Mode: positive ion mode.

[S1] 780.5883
ions = [(389.318, 415), (392.278, 999, "C23H38NO4+"), (639.586, 72), (762.636, 130)]
Assignment: The ion is C45H83NO7P+. Likely class: Glycerophospholipids. Elutes at 3133 s.

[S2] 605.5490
ions = [(95.086, 999, "C7H11+"), (97.101, 540, "C7H13+"), (109.101, 672, "C8H13+"), (111.117, 286, "C8H15+"), (121.101, 421, "C9H13+"), (123.117, 332, "C9H15+"), (135.117, 363, "C10H15+"), (149.132, 190, "C11H17+"), (265.252, 266, "C18H33O+"), (605.548, 904, "precursor")]
Assignment: The ion is C39H73O4+. Likely class: Glycerolipids. Elutes at 3319 s.

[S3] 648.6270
ions = [(95.085, 82, "C7H11+"), (97.101, 54, "C7H13+"), (109.101, 62, "C8H13+"), (252.268, 260, "C17H34N+"), (264.268, 999, "C18H34N+"), (265.271, 94), (266.284, 811, "C18H36N+"), (282.279, 187, "C18H36NO+"), (630.617, 92, "C42H80NO2+ (loss of H2O)"), (648.627, 40, "precursor")]
Assignment: [M+H]+ of Cer 18:1;O2/24:1, C42H81NO3 (rule-based lipid annotation). Elutes at 3345 s.

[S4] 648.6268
ions = [(126.044, 77), (127.081, 62), (180.782, 60), (252.268, 297, "C17H34N+"), (264.268, 999, "C18H34N+"), (282.278, 137, "C18H36NO+"), (393.227, 67), (552.389, 55)]
Assignment: Lipid: Cer 18:1;O2/24:1 (C42H81NO3, [M+H]+). Elutes at 3555 s.

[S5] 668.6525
ions = [(254.284, 31), (266.284, 277, "C18H36N+"), (284.294, 351, "C18H38NO+"), (384.383, 103, "C24H50NO2+"), (632.632, 105, "C42H82NO2+ (loss of 2 H2O)"), (650.644, 999, "C42H84NO3+ (loss of H2O)")]
Assignment: Likely formula C42H85NO4 ([M+H]+, ion C42H86NO4+). Likely class: Sphingolipids. Elutes at 3631 s.

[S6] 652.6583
ions = [(97.119, 52), (266.285, 221, "C18H36N+"), (268.299, 217, "C18H38N+"), (284.295, 369, "C18H38NO+"), (326.692, 59), (350.004, 64), (368.388, 201, "C24H50NO+"), (378.701, 64), (634.649, 999, "C42H84NO2+ (loss of H2O)")]
Assignment: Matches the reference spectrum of Cer 42:0;O2: C42H85NO3, ion [M+H]+. Compound class: ceramide. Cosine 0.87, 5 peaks. Elutes at 3686 s.

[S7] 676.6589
ions = [(264.268, 49, "C18H34N+"), (280.299, 280, "C19H38N+"), (292.299, 999, "C20H38N+"), (310.310, 161, "C20H40NO+"), (658.649, 39)]
Assignment: Likely formula C44H85NO3 ([M+H]+, ion C44H86NO3+). Likely class: Sphingolipids. Elutes at 3715 s.

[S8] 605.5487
ions = [(95.085, 650, "C7H11+"), (97.101, 354, "C7H13+"), (109.101, 439, "C8H13+"), (111.117, 199, "C8H15+"), (121.101, 243, "C9H13+"), (123.117, 220, "C9H15+"), (135.117, 244, "C10H15+"), (149.132, 127, "C11H17+"), (265.252, 239, "C18H33O+"), (605.548, 999, "precursor")]
Assignment: Likely formula C39H74O5 ([M+H-H2O]+, ion C39H73O4+). Likely class: Glycerolipids. Elutes at 3734 s.

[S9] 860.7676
ions = [(95.086, 286, "C7H11+"), (97.101, 166, "C7H13+"), (109.101, 185, "C8H13+"), (121.101, 290, "C9H13+"), (135.117, 298, "C10H15+"), (184.073, 762), (265.252, 212, "C18H33O+"), (561.487, 999, "C36H65O4+"), (575.502, 747, "C37H67O4+"), (589.518, 789, "C38H69O4+")]
Assignment: triacylglycerol; TG 51:3; C54H98O6; [M+NH4]+. Only the total of carbons and double bonds is known. Elutes at 4004 s.

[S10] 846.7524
ions = [(95.085, 443, "C7H11+"), (109.101, 296, "C8H13+"), (121.101, 238, "C9H13+"), (184.073, 796), (547.471, 463, "C35H63O4+"), (549.486, 243, "C35H65O4+"), (551.503, 351, "C35H67O4+"), (573.486, 854, "C37H65O4+"), (575.501, 341, "C37H67O4+"), (577.518, 999, "C37H69O4+")]
Assignment: triacylglycerol; TG 50:3; C53H96O6; [M+NH4]+. Only the total of carbons and double bonds is known. Elutes at 4018 s.

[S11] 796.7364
ions = [(95.085, 129, "C7H11+"), (97.101, 51, "C7H13+"), (109.101, 108, "C8H13+"), (123.117, 75, "C9H15+"), (184.073, 134), (211.205, 76, "C14H27O+"), (239.236, 114, "C16H31O+"), (495.440, 49, "C31H59O4+"), (523.471, 999, "C33H63O4+"), (551.502, 571, "C35H67O4+")]
Assignment: [M+NH4]+ of TG 46:0, C49H94O6 (rule-based lipid annotation). Elutes at 4070 s.

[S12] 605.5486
ions = [(95.085, 627, "C7H11+"), (97.101, 336, "C7H13+"), (109.101, 443, "C8H13+"), (111.117, 172, "C8H15+"), (121.101, 266, "C9H13+"), (123.117, 225, "C9H15+"), (135.117, 259, "C10H15+"), (149.132, 131, "C11H17+"), (265.252, 244, "C18H33O+"), (605.549, 999, "precursor")]
Assignment: The ion is C39H73O4+. Likely class: Glycerolipids. Elutes at 4255 s.

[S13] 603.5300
ions = [(95.085, 686, "C7H11+"), (97.101, 368, "C7H13+"), (109.101, 474, "C8H13+"), (111.117, 188, "C8H15+"), (121.101, 458, "C9H13+"), (123.117, 237, "C9H15+"), (135.117, 440, "C10H15+"), (149.132, 255, "C11H17+"), (265.252, 385, "C18H33O+"), (603.533, 999, "precursor")]
Assignment: Likely formula C39H72O5 ([M+H-H2O]+, ion C39H71O4+). Likely class: Glycerolipids. Elutes at 4341 s.

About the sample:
Sample origin: Homo sapiens
Instrument: LTQ Orbitrap Velos
Preparation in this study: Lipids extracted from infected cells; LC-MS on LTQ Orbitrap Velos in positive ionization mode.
Time: 36 h post-infection
Dose: MOI 5
Strain: 2B4
Method: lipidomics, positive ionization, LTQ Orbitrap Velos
Treatment: icSARS-CoV delta ORF6 mutant infection
Material: cells
Dataset: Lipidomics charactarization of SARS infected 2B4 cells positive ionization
